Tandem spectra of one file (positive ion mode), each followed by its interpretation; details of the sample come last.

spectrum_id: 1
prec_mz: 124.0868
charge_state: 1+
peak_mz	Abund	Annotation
42.0344	1.00	C2H4N+ (C4H6N2 lost)
56.0495	0.34	C3H6N+ (C3H4N2 lost)
66.0343	0.13	C4H4N+ (C2H6N2 lost)
68.0492	0.06	C4H6N+ (C2H4N2 lost)
79.0165	0.10
81.0447	0.13	C4H5N2+ (C2H5N lost)
83.0607	0.61	C4H7N2+ (C2H3N lost)
95.0620	0.05
96.0692	0.11
107.0722	0.04
109.0544	0.10
124.0858	0.62	precursor
Result: The ion is C6H10N3+. Estimated probability 1.00. RT = 2045 s

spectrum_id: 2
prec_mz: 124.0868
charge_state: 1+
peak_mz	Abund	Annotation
42.0342	0.95	C2H4N+ (C4H6N2 lost)
56.0497	0.27	C3H6N+ (C3H4N2 lost)
66.0339	0.06	C4H4N+ (C2H6N2 lost)
83.0609	0.71	C4H7N2+ (C2H3N lost)
97.0374	0.05
97.0745	0.25
107.0592	0.18	C6H7N2+ (NH3 lost)
124.0871	1.00	precursor
Result: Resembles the [M+H]+ spectrum of 2,3,5-Trimethylpyrazine (Cc1cnc(C)c(C)n1, m/z 123.0917); the precursor differs by +N -CH. 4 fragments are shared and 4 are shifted. Likely C6H9N3, observed as [M+H]+. The scaffold is a hypothesis. RT = 2048 s

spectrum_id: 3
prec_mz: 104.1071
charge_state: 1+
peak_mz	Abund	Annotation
44.0500	0.13	C2H6N+ (C3H8O lost)
45.0340	0.49	C2H5O+ (C3H9N lost)
45.0574	0.16
58.0649	0.22	C3H8N+ dimethyliminium
59.0716	0.05
60.0811	1.00	C3H10N+ protonated trimethylamine
104.1075	0.54	precursor
Result: [M]+ of Choline (C5H14NO); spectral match. C[N+](C)(C)CCO. Class: Organic nitrogen compounds / Organonitrogen compounds. RT = 2068 s

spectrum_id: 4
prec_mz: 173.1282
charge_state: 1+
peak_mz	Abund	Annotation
55.0553	0.12
58.0659	0.15	C3H8N+ (C5H9NO2 lost)
68.0492	0.07	C4H6N+ (C4H11NO2 lost)
70.0653	1.00	C4H8N+ (C4H9NO2 lost)
75.9471	0.05
96.0823	0.08
98.9805	0.10
116.0739	0.07
131.0832	0.13
Result: Likely formula C8H16N2O2 ([M+H]+, ion C8H17N2O2+). Estimated probability 0.95. RT = 2065 s

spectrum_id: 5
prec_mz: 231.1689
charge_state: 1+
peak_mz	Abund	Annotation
43.0176	0.12	C2H3O+ (C9H20N2O2 lost)
58.0647	0.23	C3H8N+ (C8H15NO3 lost)
70.0649	0.96	C4H8N+ (C7H15NO3 lost)
97.0742	0.06
102.0517	0.06
110.0946	0.05
115.0839	0.13
116.0710	1.00	C5H10NO2+ (C6H13NO lost)
116.1008	0.07
116.1548	0.05
125.0565	0.05
125.0857	0.10
128.1052	0.09
133.0926	0.08
173.1275	0.44	C8H17N2O2+ (C3H6O lost)
216.0921	0.08
Result: The ion is C11H23N2O3+. Estimated probability 0.98. RT = 2059 s

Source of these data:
Source: Homo sapiens
Instrument: 6545 Q-TOF LC/MS
Dose: 8 uL injection
Study: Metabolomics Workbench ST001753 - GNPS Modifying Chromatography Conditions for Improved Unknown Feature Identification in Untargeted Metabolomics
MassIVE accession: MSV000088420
